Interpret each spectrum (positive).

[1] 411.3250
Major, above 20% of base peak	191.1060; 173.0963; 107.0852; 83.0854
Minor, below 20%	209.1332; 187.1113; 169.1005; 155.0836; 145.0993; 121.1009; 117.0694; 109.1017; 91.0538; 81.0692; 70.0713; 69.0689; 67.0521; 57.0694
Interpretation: Ion C28H43O2+, likely [M+H]+ of C28H42O2; structure open. Eluted at 810 s.
Candidates, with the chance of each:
- CC(C)C(C)C=CC(C)C1CCC2C3=C(CCC21C)C1(C)CCC(O)CC1=CC3=O as [M+H]+ (0.42)
- Ergosterol peroxide, CC(C)C(C)C=CC(C)C1CCC2C1(C)CCC1C23C=CC2(CC(O)CCC12C)OO3 as [M+H-H2O]+ (0.19)
- other (0.39)
Peak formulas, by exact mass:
- 209.1332 C16H17+
- 191.1060 C12H15O2+
- 187.1113 C13H15O+
- 173.0963 C12H13O+
- 169.1005 C13H13+
- 121.1009 C9H13+
- 117.0694 C9H9+
- 109.1017 C8H13+
- 107.0852 C8H11+
- 91.0538 C7H7+
- 83.0854 C6H11+
- 81.0692 C6H9+
- 69.0689 C5H9+
- 57.0694 C4H9+

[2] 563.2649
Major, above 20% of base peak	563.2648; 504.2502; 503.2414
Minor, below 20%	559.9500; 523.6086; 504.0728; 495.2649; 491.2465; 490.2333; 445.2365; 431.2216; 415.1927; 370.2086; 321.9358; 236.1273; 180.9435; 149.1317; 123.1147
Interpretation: The ion is C34H35N4O4+. Class: Tetrapyrroles and derivatives. Eluted at 777 s.
Peak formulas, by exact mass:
- 563.2648 C34H35N4O4+ precursor
- 503.2414 C32H31N4O2+ (loss of C2H4O2)
- 495.2649 C32H35N2O3+ (loss of C2N2O)
- 491.2465 C33H33NO3+•
- 490.2333 C31H30N4O2+•
- 236.1273 C13H18NO3+
- 149.1317 C11H17+

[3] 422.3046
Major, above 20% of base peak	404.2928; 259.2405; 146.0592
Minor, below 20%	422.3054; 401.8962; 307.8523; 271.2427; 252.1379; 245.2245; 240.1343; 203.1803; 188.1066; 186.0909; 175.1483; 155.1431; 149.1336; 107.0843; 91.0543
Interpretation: The ion is C28H40NO2+. Eluted at 829 s.
Peak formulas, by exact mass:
- 422.3054 C28H40NO2+ precursor
- 404.2928 C28H38NO+ (loss of H2O)
- 271.2427 C20H31+ (loss of C8H9NO2)
- 259.2405 C19H31+ (loss of C9H9NO2)
- 188.1066 C12H14NO+
- 186.0909 C12H12NO+
- 175.1483 C13H19+
- 155.1431 C10H19O+
- 146.0592 C9H8NO+
- 91.0543 C7H7+

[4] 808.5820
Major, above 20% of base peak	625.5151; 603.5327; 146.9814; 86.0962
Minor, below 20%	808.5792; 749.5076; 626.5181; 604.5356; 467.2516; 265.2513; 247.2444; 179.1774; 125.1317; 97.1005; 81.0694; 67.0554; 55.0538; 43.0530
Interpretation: The ion is C44H84NNaO8P+. Class: Glycerophospholipids. Eluted at 936 s.
Peak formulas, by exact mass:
- 808.5792 C44H84NNaO8P+ precursor
- 749.5076 C41H75NaO8P+ (loss of C3H9N)
- 467.2516 C23H41NaO6P+
- 146.9814 C2H5NaO4P+
- 97.1005 C7H13+
- 86.0962 C5H12N+

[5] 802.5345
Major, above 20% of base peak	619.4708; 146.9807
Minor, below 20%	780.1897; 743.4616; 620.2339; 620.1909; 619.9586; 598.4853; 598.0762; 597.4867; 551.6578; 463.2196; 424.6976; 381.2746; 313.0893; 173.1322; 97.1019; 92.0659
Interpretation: Ion C44H78NNaO8P+, likely [M+Na]+ of C44H78NO8P; structure open. Eluted at 875 s.
Peak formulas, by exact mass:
- 743.4616 C41H69NaO8P+ (loss of C3H9N)
- 173.1322 C13H17+
- 146.9807 C2H5NaO4P+
- 97.1019 C7H13+

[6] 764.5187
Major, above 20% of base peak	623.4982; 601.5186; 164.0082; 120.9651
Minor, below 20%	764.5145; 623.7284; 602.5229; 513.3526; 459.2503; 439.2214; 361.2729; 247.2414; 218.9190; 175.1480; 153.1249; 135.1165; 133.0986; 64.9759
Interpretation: Ion C41H76NNaO8P+, likely [M+Na]+ of C41H76NO8P; structure open. Class: Glycerophospholipids. Eluted at 917 s.
Peak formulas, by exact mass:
- 764.5145 C41H76NNaO8P+ precursor
- 623.4982 C39H68NaO4+ (loss of C2H8NO4P)
- 459.2503 C23H40O7P+
- 439.2214 C21H37NaO6P+
- 361.2729 C23H37O3+
- 247.2414 C18H31+
- 175.1480 C13H19+
- 164.0082 C2H8NNaO4P+
- 153.1249 C8H18NaO+
- 135.1165 C10H15+

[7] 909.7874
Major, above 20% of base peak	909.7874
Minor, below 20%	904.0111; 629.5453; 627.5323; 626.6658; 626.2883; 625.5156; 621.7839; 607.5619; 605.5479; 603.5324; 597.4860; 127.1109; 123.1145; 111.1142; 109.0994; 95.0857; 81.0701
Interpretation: Ion C57H106NaO6+, likely [M+Na]+ of C57H106O6; structure open. Class: Glycerolipids. Eluted at 1128 s.
Peak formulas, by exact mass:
- 909.7874 C57H106NaO6+ precursor
- 629.5453 C39H74NaO4+
- 625.5156 C39H70NaO4+
- 607.5619 C37H76NaO4+
- 597.4860 C37H66NaO4+
- 127.1109 C8H15O+
- 95.0857 C7H11+
- 81.0701 C6H9+

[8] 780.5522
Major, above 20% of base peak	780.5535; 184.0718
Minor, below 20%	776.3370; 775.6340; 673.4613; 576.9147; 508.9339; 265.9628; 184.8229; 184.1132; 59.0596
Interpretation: Lipid: PC 36:5 (C44H78NO8P, [M+H]+). Only the total of carbons and double bonds is known. Eluted at 876 s.
Peak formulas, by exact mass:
- 780.5535 C44H79NO8P+ precursor
- 184.0718 C9H12O4+•

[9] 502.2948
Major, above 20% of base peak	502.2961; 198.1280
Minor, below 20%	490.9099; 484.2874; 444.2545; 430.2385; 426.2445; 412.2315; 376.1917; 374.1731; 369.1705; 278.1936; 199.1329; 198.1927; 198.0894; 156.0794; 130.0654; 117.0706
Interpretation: Ion C32H40NO4+, likely [M+H]+ of C32H39NO4; structure open. Eluted at 787 s.
Candidates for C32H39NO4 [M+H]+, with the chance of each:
- C=CC(C)(C)c1cccc2[nH]c3c(c12)CC1CCC2(O)C4=CC(=O)C5OC4(CCC2(C)C31C)OC5(C)C (0.28)
- beta-Aflatrem, C=CC(C)(C)c1ccc2[nH]c3c(c2c1)CC1CCC2(O)C4=CC(=O)C5OC4(CCC2(C)C31C)OC5(C)C (0.18)
- Paspalitrem A, CC(C)=CCc1ccc2[nH]c3c(c2c1)CC1CCC2(O)C4=CC(=O)C5OC4(CCC2(C)C31C)OC5(C)C (0.13)
- other (0.41)
Peak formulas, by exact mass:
- 502.2961 C32H40NO4+ precursor
- 444.2545 C29H34NO3+ (loss of C3H6O)
- 430.2385 C28H32NO3+ (loss of C4H8O)
- 198.1280 C14H16N+

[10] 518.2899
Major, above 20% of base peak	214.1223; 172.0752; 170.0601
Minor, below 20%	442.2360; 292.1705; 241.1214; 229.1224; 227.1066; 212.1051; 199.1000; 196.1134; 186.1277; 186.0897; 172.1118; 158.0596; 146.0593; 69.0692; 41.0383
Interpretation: Ion C32H40NO5+, likely [M+H]+ of C32H39NO5; structure open. Class: Naphthopyrans. Eluted at 783 s.
Peak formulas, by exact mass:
- 442.2360 C29H32NO3+ (loss of C3H8O2)
- 292.1705 C20H22NO+
- 241.1214 C16H17O2+
- 229.1224 C15H17O2+
- 227.1066 C15H15O2+
- 214.1223 C14H16NO+
- 186.1277 C13H16N+
- 172.1118 C12H14N+
- 172.0752 C11H10NO+
- 170.0601 C11H8NO+
- 158.0596 C10H8NO+
- 146.0593 C9H8NO+
- 69.0692 C5H9+
- 41.0383 C3H5+

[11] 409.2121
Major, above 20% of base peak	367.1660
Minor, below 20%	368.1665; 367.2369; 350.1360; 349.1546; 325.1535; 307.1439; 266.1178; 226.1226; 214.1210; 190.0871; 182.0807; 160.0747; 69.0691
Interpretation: The ion is C24H29N2O4+. Eluted at 749 s.
Peak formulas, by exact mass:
- 367.1660 C21H23N2O4+ (loss of C3H6)
- 349.1546 C21H21N2O3+ (loss of C3H8O)
- 266.1178 C17H16NO2+ (loss of C7H13NO2)
- 182.0807 C9H12NO3+

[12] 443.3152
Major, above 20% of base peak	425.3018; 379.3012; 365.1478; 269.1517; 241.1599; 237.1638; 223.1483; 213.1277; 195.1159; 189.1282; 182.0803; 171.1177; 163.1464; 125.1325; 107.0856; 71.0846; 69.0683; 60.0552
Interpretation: The ion is C28H43O4+. Eluted at 728 s.
Peak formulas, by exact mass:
- 237.1638 C18H21+
- 223.1483 C17H19+
- 213.1277 C15H17O+
- 195.1159 C15H15+
- 125.1325 C9H17+
- 107.0856 C8H11+
- 71.0846 C5H11+

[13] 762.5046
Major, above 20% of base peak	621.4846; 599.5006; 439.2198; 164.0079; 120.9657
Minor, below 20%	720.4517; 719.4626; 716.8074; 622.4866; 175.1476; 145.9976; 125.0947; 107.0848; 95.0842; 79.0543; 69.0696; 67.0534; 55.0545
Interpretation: Ion C41H74NNaO8P+, likely [M+Na]+ of C41H74NO8P; structure open. Class: Glycerophospholipids. Eluted at 892 s.
Peak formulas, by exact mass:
- 175.1476 C13H19+
- 164.0079 C2H8NNaO4P+
- 145.9976 C2H6NNaO3P+
- 107.0848 C8H11+
- 79.0543 C6H7+
- 69.0696 C5H9+
- 67.0534 C5H7+
- 55.0545 C4H7+

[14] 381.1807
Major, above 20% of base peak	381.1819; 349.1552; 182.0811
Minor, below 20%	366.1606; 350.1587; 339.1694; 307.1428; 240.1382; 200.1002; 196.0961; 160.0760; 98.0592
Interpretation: Ion C22H25N2O4+, likely [M+H]+ of C22H24N2O4; structure open. Eluted at 714 s.
Peak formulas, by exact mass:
- 381.1819 C22H25N2O4+ precursor
- 349.1552 C21H21N2O3+ (loss of CH4O)
- 240.1382 C16H18NO+ (loss of C6H7NO3)
- 182.0811 C9H12NO3+ (loss of C13H13NO)
- 160.0760 C10H10NO+

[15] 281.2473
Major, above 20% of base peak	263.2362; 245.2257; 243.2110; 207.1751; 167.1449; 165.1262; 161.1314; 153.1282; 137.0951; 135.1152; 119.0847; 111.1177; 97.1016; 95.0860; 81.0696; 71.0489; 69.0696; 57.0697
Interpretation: The ion is C18H33O2+. Eluted at 773 s.
Peak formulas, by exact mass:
- 263.2362 C18H31O+ (loss of H2O)
- 245.2257 C18H29+ (loss of 2 H2O)
- 165.1262 C11H17O+ (loss of C7H16O)
- 153.1282 C10H17O+ (loss of C8H16O)
- 137.0951 C9H13O+ (loss of C9H20O)
- 119.0847 C9H11+ (loss of C9H22O2)
- 111.1177 C8H15+ (loss of C10H18O2)
- 97.1016 C7H13+ (loss of C11H20O2)
- 95.0860 C7H11+ (loss of C11H22O2)
- 81.0696 C6H9+
- 71.0489 C4H7O+
- 69.0696 C5H9+
- 57.0697 C4H9+

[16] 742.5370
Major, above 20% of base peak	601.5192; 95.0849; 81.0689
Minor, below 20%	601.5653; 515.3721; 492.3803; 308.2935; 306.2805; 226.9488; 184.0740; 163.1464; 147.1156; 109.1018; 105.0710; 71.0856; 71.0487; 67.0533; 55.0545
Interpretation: The ion is C41H77NO8P+. Class: Glycerophospholipids. Eluted at 917 s.
Peak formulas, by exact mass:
- 601.5192 C39H69O4+ (loss of C2H8NO4P)
- 492.3803 C26H55NO5P+
- 308.2935 C20H38NO+
- 184.0740 C5H15NO4P+
- 109.1018 C8H13+
- 95.0849 C7H11+
- 81.0689 C6H9+
- 71.0856 C5H11+
- 71.0487 C4H7O+
- 67.0533 C5H7+
- 55.0545 C4H7+

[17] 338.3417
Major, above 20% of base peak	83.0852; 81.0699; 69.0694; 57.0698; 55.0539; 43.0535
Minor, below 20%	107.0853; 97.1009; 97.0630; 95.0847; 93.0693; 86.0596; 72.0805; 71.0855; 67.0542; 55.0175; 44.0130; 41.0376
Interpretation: [M+H]+ of C22H43NO. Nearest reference: FA 22:1 amide; the fit is partial. Eluted at 848 s.
Peak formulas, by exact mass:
- 107.0853 C8H11+
- 97.1009 C7H13+
- 95.0847 C7H11+
- 93.0693 C7H9+
- 86.0596 C4H8NO+
- 83.0852 C6H11+
- 81.0699 C6H9+
- 72.0805 C4H10N+
- 71.0855 C5H11+
- 69.0694 C5H9+
- 67.0542 C5H7+
- 57.0698 C4H9+
- 55.0539 C4H7+
- 55.0175 C3H3O+
- 43.0535 C3H7+
- 41.0376 C3H5+

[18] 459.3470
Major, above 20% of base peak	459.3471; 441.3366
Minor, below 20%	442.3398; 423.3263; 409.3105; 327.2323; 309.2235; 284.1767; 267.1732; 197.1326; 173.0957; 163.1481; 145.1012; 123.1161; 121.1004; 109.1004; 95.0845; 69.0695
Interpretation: The ion is C29H47O4+. Class: Steroids and steroid derivatives. Eluted at 715 s.
Peak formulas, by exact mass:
- 459.3471 C29H47O4+ precursor
- 441.3366 C29H45O3+ (loss of H2O)
- 423.3263 C29H43O2+ (loss of 2 H2O)
- 409.3105 C28H41O2+ (loss of CH6O2)
- 173.0957 C12H13O+
- 123.1161 C9H15+
- 95.0845 C7H11+

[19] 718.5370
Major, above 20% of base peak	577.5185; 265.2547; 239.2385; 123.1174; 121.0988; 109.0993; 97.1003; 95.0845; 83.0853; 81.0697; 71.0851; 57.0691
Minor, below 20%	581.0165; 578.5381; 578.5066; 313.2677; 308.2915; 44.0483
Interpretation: Fragments are those of a phosphatidylethanolamine. Mass fits PE 34:1, C39H76NO8P, as [M+H]+. Eluted at 928 s.
Peak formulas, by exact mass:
- 577.5185 C37H69O4+ (loss of C2H8NO4P)
- 123.1174 C9H15+
- 97.1003 C7H13+
- 95.0845 C7H11+
- 83.0853 C6H11+
- 81.0697 C6H9+
- 71.0851 C5H11+
- 57.0691 C4H9+

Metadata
Organism or sample type: Aspergillus section Flavi
Mass spectrometer: Agilent Quadrupole Time-of-Flight LC/MS
Time: 7 days
Material: agar culture plugs
Medium: Czapek yeast agar (CYA)
Extract: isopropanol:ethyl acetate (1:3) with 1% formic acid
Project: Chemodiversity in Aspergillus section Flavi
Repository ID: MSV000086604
